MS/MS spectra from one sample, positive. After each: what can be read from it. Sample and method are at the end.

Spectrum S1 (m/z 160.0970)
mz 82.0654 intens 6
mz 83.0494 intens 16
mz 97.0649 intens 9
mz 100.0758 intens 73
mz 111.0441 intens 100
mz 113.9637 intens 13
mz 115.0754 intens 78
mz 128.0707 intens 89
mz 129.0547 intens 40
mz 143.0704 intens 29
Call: Likely formula C7H13NO3 ([M+H]+, ion C7H14NO3+). Class: Fatty Acyls. Estimated probability 0.96. Observed at 162 s.
Annotated peaks: 82.0654 C5H8N+ (loss of C2H6O3); 83.0494 C5H7O+ (loss of C2H7NO2); 97.0649 C6H9O+ (loss of CH5NO2); 100.0758 C5H10NO+ (loss of C2H4O2); 111.0441 C6H7O2+ (loss of CH7NO); 115.0754 C6H11O2+ (loss of CH3NO); 128.0707 C6H10NO2+ (loss of CH4O); 129.0547 C6H9O3+ (loss of CH5N); 143.0704 C7H11O3+ (loss of NH3)

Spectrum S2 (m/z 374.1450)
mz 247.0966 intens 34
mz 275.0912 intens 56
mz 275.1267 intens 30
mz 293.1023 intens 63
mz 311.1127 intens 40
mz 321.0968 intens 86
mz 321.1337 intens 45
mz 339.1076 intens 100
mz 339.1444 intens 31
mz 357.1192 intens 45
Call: Likely formula C16H20O9 ([M+NH4]+, ion C16H24NO9+). Estimated probability 0.96. Observed at 173 s.
Annotated peaks: 247.0966 C14H15O4+ (loss of C2H9NO5); 275.0912 C15H15O5+ (loss of CH9NO4); 293.1023 C15H17O6+ (loss of CH7NO3); 311.1127 C15H19O7+ (loss of CH5NO2); 321.0968 C16H17O7+ (loss of 2 H2O + NH3); 339.1076 C16H19O8+ (loss of H2O + NH3); 357.1192 C16H21O9+ (loss of NH3)

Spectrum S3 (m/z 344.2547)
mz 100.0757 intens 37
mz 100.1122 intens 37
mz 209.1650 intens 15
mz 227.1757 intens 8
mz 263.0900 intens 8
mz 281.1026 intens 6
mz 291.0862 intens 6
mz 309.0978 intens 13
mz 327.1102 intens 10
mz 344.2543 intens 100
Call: Likely formula C17H33N3O4 ([M+H]+, ion C17H34N3O4+). Estimated probability 0.97. Observed at 168 s.
Annotated peaks: 100.0757 C5H10NO+; 100.1122 C6H14N+; 209.1650 C12H21N2O+ (loss of C5H13NO3); 227.1757 C12H23N2O2+ (loss of C5H11NO2); 344.2543 C17H34N3O4+ (precursor)

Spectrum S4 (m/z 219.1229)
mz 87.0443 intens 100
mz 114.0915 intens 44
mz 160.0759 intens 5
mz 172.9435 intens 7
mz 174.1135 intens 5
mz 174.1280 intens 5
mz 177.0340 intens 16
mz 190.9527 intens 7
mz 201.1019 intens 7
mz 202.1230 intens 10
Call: Ion formula C10H19O5+; adduct and structure open. Another ion of the same compound would help confirm this. Estimated probability 0.98. Observed at 167 s.
Annotated peaks: 87.0443 C4H7O2+ (loss of C6H12O3)

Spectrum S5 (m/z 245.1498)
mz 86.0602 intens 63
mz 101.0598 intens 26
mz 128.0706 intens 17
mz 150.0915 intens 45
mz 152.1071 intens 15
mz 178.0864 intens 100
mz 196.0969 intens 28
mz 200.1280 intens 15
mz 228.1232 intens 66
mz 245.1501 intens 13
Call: Ion formula C11H21N2O4+; adduct and structure open. Estimated probability 0.99. Observed at 169 s.
Annotated peaks: 86.0602 C4H8NO+ (loss of C7H13NO3); 101.0598 C5H9O2+ (loss of C6H12N2O2); 128.0706 C6H10NO2+ (loss of C5H11NO2); 150.0915 C9H12NO+ (loss of C2H9NO3); 152.1071 C9H14NO+ (loss of C2H7NO3); 178.0864 C10H12NO2+ (loss of CH9NO2); 196.0969 C10H14NO3+ (loss of CH7NO); 200.1280 C10H18NO3+ (loss of CH3NO); 228.1232 C11H18NO4+ (loss of NH3); 245.1501 C11H21N2O4+ (precursor)

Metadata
Source given for the study: environmental samples
Acquired on: Q Exactive
Setting: coral reef
Material: reef water dissolved organic matter
Study: Moorea2021 Diel PearlJam Recharge
MassIVE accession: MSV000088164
